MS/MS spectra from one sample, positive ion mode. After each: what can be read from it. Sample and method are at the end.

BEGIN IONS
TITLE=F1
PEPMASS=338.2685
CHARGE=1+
81.0705 58 C6H9+
95.0860 58 C7H11+
100.0397 37
107.0859 31 C8H11+
109.1016 40 C8H13+
121.1014 35 C9H13+
133.1012 38 C10H13+
137.0598 100 C8H9O2+
144.0808 74
180.1018 32 C10H14NO2+
203.1180 32
210.0913 34
321.1601 36
321.2617 96
END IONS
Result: The ion is C20H36NO3+. Estimated probability 0.98. RT 590 s.

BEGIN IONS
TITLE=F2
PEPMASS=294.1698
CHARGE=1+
72.0814 14 C4H10N+
79.0548 4 C6H7+
91.0547 11 C7H7+
93.0703 8 C7H9+
105.0702 50 C8H9+
107.0859 10 C8H11+
121.1013 7 C9H13+
131.0856 55 C10H11+
133.1012 9 C10H13+
149.0961 86 C10H13O+
177.0910 100 C11H13O2+
234.0841 7
248.1643 5 C15H22NO2+ (CH2O2 lost)
294.1704 6 precursor
END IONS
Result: Level 3: related to the [M+H]+ ion of C-7-methyl substituted CFA-Ile, CCC(C)C(NC(=O)C1=CC(C)CC2C(=O)CCC12)C(=O)O, with -CH2 (-14.0157 Da). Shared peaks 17, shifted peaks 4. Formula C16H23NO4, [M+H]+. Most simply one CH2 fewer (demethylated form or lower homolog), position undetermined. RT 594 s.

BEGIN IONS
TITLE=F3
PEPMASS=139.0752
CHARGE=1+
71.0499 80 C4H7O+ (C4H4O lost)
71.0862 81
79.0548 15 C6H7+ (C2H4O2 lost)
81.0341 19 C5H5O+ (C3H6O lost)
81.0705 100 C6H9+ (C2H2O2 lost)
85.0654 18 C5H9O+ (C3H2O lost)
95.0496 37 C6H7O+ (C2H4O lost)
95.0860 68 C7H11+ (CO2 lost)
97.0652 12 C6H9O+ (C2H2O lost)
99.0809 52
113.0601 14 C6H9O2+ (C2H2 lost)
123.0443 54 C7H7O2+ (CH4 lost)
123.0806 19
123.1170 15
END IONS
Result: The ion is C8H11O2+. Estimated probability 1.00. RT 596 s.

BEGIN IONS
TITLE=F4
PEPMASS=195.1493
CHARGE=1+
109.0763 6 C6H9N2+ (C5H10O lost)
121.0762 18 C7H9N2+ (C4H10O lost)
135.0917 3
139.0865 100 C7H11N2O+ (C4H8 lost)
177.1385 25 C11H17N2+ (H2O lost)
195.1491 51 precursor
END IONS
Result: The ion is C11H19N2O+. Class: Diazines. Estimated probability 1.00. RT 596 s.

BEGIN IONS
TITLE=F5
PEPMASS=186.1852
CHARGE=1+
73.0654 2 C4H9O+
81.0705 6 C6H9+
83.0860 2 C6H11+
85.0654 5 C5H9O+
86.0970 6 C5H12N+
95.0860 26 C7H11+ (C4H13NO lost)
97.1016 12 C7H13+ (C4H11NO lost)
99.0810 2 C6H11O+ (C5H13N lost)
109.1016 13 C8H13+ (C3H11NO lost)
126.0548 3
138.0548 5
144.0655 2
151.1482 8 C11H19+ (H2O + NH3 lost)
186.1853 100 precursor
END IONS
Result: The ion is C11H24NO+. Estimated probability 0.99. RT 598 s.

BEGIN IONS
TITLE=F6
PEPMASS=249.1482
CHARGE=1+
83.0497 9 C5H7O+
93.0704 6 C7H9+
97.0652 7 C6H9O+
105.0702 7 C8H9+
119.0857 8 C9H11+
139.1117 18 C9H15O+
143.0855 6 C11H11+
145.1012 7 C11H13+
163.1117 8 C11H15O+ (C4H6O2 lost)
185.1324 8 C14H17+ (CH2O2 + H2O lost)
203.1430 11 C14H19O+ (CH2O2 lost)
213.1273 6 C15H17O+ (2 H2O lost)
231.1378 22 C15H19O2+ (H2O lost)
249.1484 100 precursor
END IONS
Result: The ion is C15H21O3+. Estimated probability 1.00. RT 599 s.

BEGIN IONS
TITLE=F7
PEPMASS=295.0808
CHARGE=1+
135.0441 7 C8H7O2+
161.0596 7 C10H9O2+
163.0387 3
165.0544 2
179.0702 7 C10H11O3+
189.0546 8 C11H9O3+
191.0338 28 C10H7O4+
207.0652 20 C11H11O4+ (C3H4O3 lost)
217.0495 8 C12H9O4+ (C2H6O3 lost)
235.0600 100 C12H11O5+ (C2H4O2 lost)
245.0443 9 C13H9O5+ (CH6O2 lost)
249.0753 4 C13H13O5+ (CH2O2 lost)
277.0706 7 C14H13O6+ (H2O lost)
295.0811 10 precursor
END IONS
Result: C14H15O7+; most likely C14H14O7 as [M+H]+. No structure assigned. Estimated probability 0.98. RT 599 s.
Candidates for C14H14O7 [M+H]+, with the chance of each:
  Mucorisocoumarin C, COC(=O)C(O)Cc1cc2cc(OC)cc(O)c2c(=O)o1: 0.44
  other: 0.56

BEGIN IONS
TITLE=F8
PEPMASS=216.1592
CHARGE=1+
71.0498 4 C4H7O+
85.0654 3
86.0970 100 C5H12N+
132.1020 14 C6H14NO2+ (C5H8O lost)
146.1176 30 C7H16NO2+ (C4H6O lost)
156.1383 10 C9H18NO+ (C2H4O2 lost)
END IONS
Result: C11H22NO3+; most likely C11H21NO3 as [M+H]+. No structure assigned. Class: Carboxylic acids and derivatives. Estimated probability 0.99. RT 599 s.

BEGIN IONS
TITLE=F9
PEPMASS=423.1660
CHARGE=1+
91.0547 13 C7H7+
113.0712 5 C5H9N2O+
130.0652 8 C9H8N+
131.0603 5 C8H7N2+
134.0965 6 C9H12N+
159.0553 13 C9H7N2O+
172.0753 20 C11H10NO+
175.0502 5 C9H7N2O2+
175.1229 9 C11H15N2+
203.1178 41 C12H15N2O+
218.0947 9
231.1127 100 C13H15N2O2+
346.1184 17 C20H16N3O3+ (C2H7NO2 lost)
405.1556 28 C22H21N4O4+ (H2O lost)
END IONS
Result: C22H23N4O5+; most likely C22H22N4O5 as [M+H]+. No structure assigned. Class: Carboxylic acids and derivatives. Estimated probability 1.00. RT 600 s.
Candidates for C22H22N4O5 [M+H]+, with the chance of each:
  Thaxtomin B, CN1C(=O)C(O)(Cc2ccccc2)N(C)C(=O)C1Cc1c[nH]c2cccc([N+](=O)[O-])c12: 0.14
  other: 0.86

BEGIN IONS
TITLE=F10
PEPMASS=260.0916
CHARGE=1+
70.0658 10 C4H8N+
91.0547 39 C7H7+
103.0546 17 C8H7+
105.0702 60 C8H9+
112.0760 11 C6H10NO+
115.0393 9 C5H7O3+
120.0810 34 C8H10N+
124.0395 12 C6H6NO2+
130.0652 100 C9H8N+
156.0807 38 C11H10N+
176.0705 46 C10H10NO2+ (C4H4O2 lost)
184.0757 24 C12H10NO+ (C2H4O3 lost)
202.0861 10 C12H12NO2+ (C2H2O2 lost)
216.1022 39 C13H14NO2+ (CO2 lost)
END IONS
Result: C14H14NO4+; most likely C14H13NO4 as [M+H]+. No structure assigned. Estimated probability 0.72. RT 605 s.

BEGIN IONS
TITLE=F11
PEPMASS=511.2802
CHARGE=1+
70.0658 14 C4H8N+
97.0764 23 C5H9N2+
122.0602 41 C7H8NO+
136.0756 13
139.0865 92 C7H11N2O+
140.0705 22 C7H10NO2+
164.0705 44 C9H10NO2+
181.0973 26 C9H13N2O2+
183.0765 69 C8H11N2O3+
447.2637 13 C28H35N2O3+ (CH2O2 + H2O lost)
457.2480 12 C29H33N2O3+ (3 H2O lost)
475.2588 40 C29H35N2O4+ (2 H2O lost)
493.2693 100 C29H37N2O5+ (H2O lost)
511.2808 75 precursor
END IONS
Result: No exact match. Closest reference: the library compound, CC(=O)C1C(C)CC2C1C=CC1C3CC=CC(=O)NCCCc4[nH]c(O)c(c4O)C(=O)C=CC3CC12 ([M+H]+ 493.2697), shifted by +18.0106 (+H2O). 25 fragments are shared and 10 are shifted. That gives C29H39N2O6+. Probably water added: a hydrated form, or a less dehydrated ion of the same compound; the site is not known. The scaffold is a hypothesis. RT 609 s.

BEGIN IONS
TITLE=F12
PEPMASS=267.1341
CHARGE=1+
81.0704 7 C6H9+
86.0969 13 C5H12N+
93.0703 6 C7H9+
95.0860 6 C7H11+
105.0702 7 C8H9+
136.0393 14 C7H6NO2+
138.0549 7 C7H8NO2+
154.0498 8 C7H8NO3+
164.1070 7 C10H14NO+
204.1018 7 C12H14NO2+ (CH5NO2 lost)
221.1284 18 C12H17N2O2+ (CH2O2 lost)
226.2164 6
249.1849 8
267.1337 100 precursor
END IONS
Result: Ion formula probably C13H19N2O4+. Estimated probability 0.63. RT 610 s.

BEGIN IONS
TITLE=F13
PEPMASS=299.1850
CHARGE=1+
81.0704 43 C6H9+
93.0703 40 C7H9+
95.0496 29 C6H7O+
95.0859 45 C7H11+
105.0702 61 C8H9+
107.0858 33 C8H11+
109.1014 29 C8H13+
119.0857 30 C9H11+
121.1013 35 C9H13+
133.1012 100 C10H13+
137.0597 100 C8H9O2+
138.0631 72
145.1011 40 C11H13+
159.1167 35 C12H15+
END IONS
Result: The ion is C16H27O5+. Estimated probability 0.99. RT 618 s.

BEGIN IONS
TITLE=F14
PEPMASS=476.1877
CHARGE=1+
81.0705 7 C6H9+
95.0860 7 C7H11+
105.0702 7 C8H9+
107.0859 8 C8H11+
174.0287 32 C8H7NaO3+•
175.0367 12 C8H8NaO3+
193.1198 14 C10H18NaO2+
194.1279 13
219.0264 10 C9H8NaO5+
288.0482 10 C12H11NNaO6+
306.0583 10 C12H13NNaO7+
343.1515 13 C18H24NaO5+
345.1671 100 C18H26NaO5+
476.1896 98 precursor
END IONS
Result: C22H31NNaO9+; most likely C22H31NO9 as [M+Na]+. No structure assigned. Estimated probability 0.92. RT 620 s.

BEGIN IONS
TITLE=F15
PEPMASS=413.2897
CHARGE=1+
81.0704 89 C6H9+
93.0703 47 C7H9+
95.0860 91 C7H11+
105.0702 37 C8H9+
107.0859 63 C8H11+
109.1015 53 C8H13+
121.1013 53 C9H13+
133.1012 40 C10H13+
135.1168 39 C10H15+
159.1168 38 C12H15+
307.2628 66 C20H35O2+
341.2473 40 C23H33O2+ (H8O4 lost)
359.2579 100 C23H35O3+ (3 H2O lost)
377.2689 66 C23H37O4+ (2 H2O lost)
END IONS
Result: C23H41O6+; most likely C23H40O6 as [M+H]+. No structure assigned. Estimated probability 0.82. RT 626 s.

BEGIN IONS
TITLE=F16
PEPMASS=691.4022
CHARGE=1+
107.0857 3 C8H11+
135.0809 4 C9H11O+
265.1409 8 C13H22NaO4+
293.1253 4
407.2443 11 C23H35O6+
423.2357 13 C21H36NaO7+
433.2207 3 C22H34NaO7+
451.2302 65 C22H36NaO8+
491.2643 6 C27H39O8+
509.2725 61 C25H42NaO9+
603.3501 4 C32H52NaO9+ (C4H8O2 lost)
621.3613 4 C32H54NaO10+ (C4H6O lost)
673.3918 6 C36H58NaO10+ (H2O lost)
691.4025 100 precursor
END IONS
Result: C36H60NaO11+; most likely C36H60O11 as [M+Na]+. No structure assigned. Estimated probability 0.91. RT 629 s.
Candidates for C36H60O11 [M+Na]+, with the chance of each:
  CCC1(C2OC(C3OC(O)(CO)C(C)CC3C)CC2C)CCC(C2(C)CCC3(CC(=O)C(C)C(C(C)C(OC)C(C)C(=O)O)O3)O2)O1: 0.38
  other: 0.62

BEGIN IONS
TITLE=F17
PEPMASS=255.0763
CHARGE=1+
154.0650 3
181.0760 27 C12H9N2+ (C2H2O3 lost)
209.0708 6 C13H9N2O+ (CH2O2 lost)
227.0815 100 C13H11N2O2+ (CO lost)
255.0764 70 precursor
END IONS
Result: The ion is C14H11N2O3+. Estimated probability 1.00. RT 632 s.

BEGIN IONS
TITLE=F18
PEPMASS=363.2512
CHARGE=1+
81.0705 40 C6H9+
93.0704 28 C7H9+
95.0860 49 C7H11+
105.0703 32 C8H9+
107.0859 32 C8H11+
109.1015 32 C8H13+
119.0858 23 C9H11+
121.1014 30 C9H13+
123.0806 19 C8H11O+
125.0963 100 C8H13O+
147.1169 20 C11H15+
151.1118 30 C10H15O+
168.0807 26
193.1224 29 C12H17O2+
END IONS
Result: The ion is best explained as C22H35O4+. RT 634 s.

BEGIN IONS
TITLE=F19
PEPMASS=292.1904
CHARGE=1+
91.0547 15 C7H7+
93.0703 8 C7H9+
102.0917 9 C5H12NO+
105.0702 8 C8H9+
117.0701 14 C9H9+
119.0857 66 C9H11+
121.1013 11 C9H13+
135.1168 9 C10H15+
145.1011 50 C11H13+
147.1167 14 C11H15+
163.1116 74 C11H15O+
191.1066 100 C12H15O2+
208.1331 71 C12H18NO2+ (C5H8O lost)
292.1909 13 precursor
END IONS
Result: The ion is C17H26NO3+. Estimated probability 0.99. RT 637 s.

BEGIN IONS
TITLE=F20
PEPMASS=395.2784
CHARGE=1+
81.0705 100 C6H9+
93.0704 50 C7H9+
95.0860 97 C7H11+
105.0703 42 C8H9+
107.0859 67 C8H11+
109.1015 59 C8H13+
119.0857 42 C9H11+
121.1014 62 C9H13+
133.1012 40 C10H13+
135.1169 41 C10H15+
145.1012 38 C11H13+
307.2630 60 C20H35O2+ (C3H4O3 lost)
359.2581 59 C23H35O3+ (2 H2O lost)
395.2786 51 precursor
END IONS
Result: Ion formula probably C23H39O5+. Estimated probability 0.64. RT 637 s.

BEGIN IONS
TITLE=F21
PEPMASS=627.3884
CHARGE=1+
79.0549 19 C6H7+
83.0497 53 C5H7O+
91.0548 23 C7H7+
93.0704 31 C7H9+
95.0496 31 C6H7O+
95.0860 33 C7H11+
105.0702 24 C8H9+
107.0859 76 C8H11+
109.0651 30 C7H9O+
119.0858 22 C9H11+
121.1014 20 C9H13+
123.0807 28 C8H11O+
135.0805 100 C9H11O+
191.1430 29 C13H19O+
END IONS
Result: Level 3: related to the [M+H]+ ion of carbenoxolone, CC1(C(=O)O)CCC2(C)CCC3(C)C(=CC(=O)C4C5(C)CCC(OC(=O)CCC(=O)O)C(C)(C)C5CCC43C)C2C1, with +C3H4O (+56.0262 Da). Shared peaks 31, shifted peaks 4. Ion C37H55O8+, neutral C37H54O8. Treat the relationship as a lead only. RT 641 s.

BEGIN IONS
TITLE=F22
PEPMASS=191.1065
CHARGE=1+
79.0548 19 C6H7+
83.0497 20 C5H7O+
91.0547 46 C7H7+
93.0703 28 C7H9+ (C5H6O2 lost)
105.0702 21 C8H9+ (C4H6O2 lost)
107.0495 8 C7H7O+ (C5H8O lost)
107.0859 13 C8H11+ (C4H4O2 lost)
117.0701 52 C9H9+ (C3H6O2 lost)
119.0857 100 C9H11+ (C3H4O2 lost)
121.1013 25 C9H13+ (C3H2O2 lost)
135.1169 15 C10H15+ (C2O2 lost)
145.1012 77 C11H13+ (CH2O2 lost)
163.1117 41 C11H15O+ (CO lost)
191.1066 9 precursor
END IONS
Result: The ion is C12H15O2+. Estimated probability 1.00. RT 642 s.

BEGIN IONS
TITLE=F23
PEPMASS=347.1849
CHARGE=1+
81.0705 30 C6H9+
93.0704 31 C7H9+
95.0860 40 C7H11+
105.0702 24 C8H9+
107.0859 29 C8H11+
109.1015 22 C8H13+
119.0858 18 C9H11+
121.0650 17 C8H9O+
121.1014 22 C9H13+
125.0962 28 C8H13O+
133.1013 24 C10H13+
161.0961 21 C11H13O+
167.0704 24 C9H11O3+
347.1847 100 precursor
END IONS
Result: The ion is C20H27O5+. Estimated probability 0.98. RT 643 s.

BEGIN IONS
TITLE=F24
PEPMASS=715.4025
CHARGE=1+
405.1417 5
459.2348 4
475.2290 3
515.2617 11 C27H40NaO8+
517.2778 4
533.2723 100 C27H42NaO9+
645.3616 5 C34H54NaO10+ (C4H6O lost)
697.3901 3
715.4028 68 precursor
END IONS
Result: C38H60NaO11+; most likely C38H60O11 as [M+Na]+. No structure assigned. Estimated probability 0.96. RT 646 s.

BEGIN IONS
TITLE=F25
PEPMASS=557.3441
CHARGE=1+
81.0705 40 C6H9+
83.0498 32 C5H7O+
93.0704 50 C7H9+
95.0861 50 C7H11+
105.0703 48 C8H9+
107.0859 86 C8H11+
109.0652 54 C7H9O+
109.1016 37 C8H13+
119.0858 45 C9H11+
121.1014 40 C9H13+
123.0807 39 C8H11O+
135.0805 74 C9H11O+
145.1013 32 C11H13+
163.1118 100 C11H15O+
END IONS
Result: The ion is C33H49O7+. Estimated probability 0.93. RT 649 s.

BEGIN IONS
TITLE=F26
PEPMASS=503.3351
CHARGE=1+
81.0704 30 C6H9+
93.0704 30 C7H9+
95.0860 42 C7H11+
105.0702 35 C8H9+
107.0859 88 C8H11+
109.1015 35 C8H13+
119.0858 34 C9H11+
121.1014 26 C9H13+
133.1013 27 C10H13+
135.0805 100 C9H11O+
145.1011 26 C11H13+
159.1169 27 C12H15+
163.1117 42 C11H15O+
187.1118 25 C13H15O+
END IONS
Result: The ion is C30H47O6+. Estimated probability 0.99. RT 650 s.

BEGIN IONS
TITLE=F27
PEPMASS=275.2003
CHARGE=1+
81.0704 17 C6H9+
91.0547 24 C7H7+
93.0703 19 C7H9+
95.0860 19 C7H11+
105.0702 41 C8H9+
119.0857 34 C9H11+
131.0856 16 C10H11+
133.1012 27 C10H13+
145.1011 19 C11H13+
147.1167 22 C11H15+
159.1168 15 C12H15+
233.0803 15
257.1888 16
275.1990 100 precursor
END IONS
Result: [M+H-H2O]+ of FA 18:4+1O (C18H28O3); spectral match. CCC=CCC1C(=O)C=CC1CCCCCCCC(=O)O The isomer FA 18:4;O fits about as well. Class: Lipids and lipid-like molecules / Fatty Acyls. RT 651 s.

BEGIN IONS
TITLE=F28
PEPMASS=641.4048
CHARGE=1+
79.0548 18 C6H7+
83.0497 61 C5H7O+
91.0547 22 C7H7+
93.0704 29 C7H9+
95.0496 27 C6H7O+
95.0860 30 C7H11+
105.0703 19 C8H9+
107.0859 70 C8H11+
109.0651 24 C7H9O+
119.0858 21 C9H11+
125.0962 17 C8H13O+
135.0805 100 C9H11O+
136.0838 27
191.1430 25 C13H19O+
END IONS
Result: Formula only (level 4): C38H56O8, [M+H]+. RT 659 s.

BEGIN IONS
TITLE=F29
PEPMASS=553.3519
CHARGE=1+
93.0703 45 C7H9+
95.0860 54 C7H11+
105.0703 42 C8H9+
107.0859 100 C8H11+
109.0651 45 C7H9O+
119.0857 50 C9H11+
133.1012 58 C10H13+
135.0805 92 C9H11O+
161.0961 74 C11H13O+
163.1117 47 C11H15O+
201.1274 40 C14H17O+
219.1379 48 C14H19O2+
389.2318 49 C23H33O5+
553.3539 51 precursor
END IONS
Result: The ion is C34H49O6+. Estimated probability 0.93. RT 659 s.

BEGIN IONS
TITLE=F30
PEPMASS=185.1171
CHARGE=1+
79.0548 31 C6H7+
81.0704 23 C6H9+
83.0497 7 C5H7O+
83.0860 52 C6H11+
91.0547 6 C7H7+ (C3H10O3 lost)
93.0703 18 C7H9+ (C3H8O3 lost)
95.0859 6 C7H11+ (C3H6O3 lost)
97.1015 100 C7H13+ (C3H4O3 lost)
107.0858 41 C8H11+ (C2H6O3 lost)
111.0806 9 C7H11O+ (C3H6O2 lost)
121.1013 11 C9H13+ (CH2O2 + H2O lost)
125.0962 51 C8H13O+ (C2H4O2 lost)
135.0804 8
139.1116 16 C9H15O+ (CH2O2 lost)
END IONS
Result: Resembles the [M+H-H2O]+ spectrum of Brassylic acid (O=C(O)CCCCCCCCCCCC(=O)O, m/z 227.1642); the precursor differs by -C3H6. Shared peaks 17, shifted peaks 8. That gives C10H17O3+. The link is tentative. RT 661 s.

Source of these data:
Sample origin: Streptomyces scabies
Acquired on: Q Exactive
Genotype: knockout
Medium: MYM
Extract: methanol
Study: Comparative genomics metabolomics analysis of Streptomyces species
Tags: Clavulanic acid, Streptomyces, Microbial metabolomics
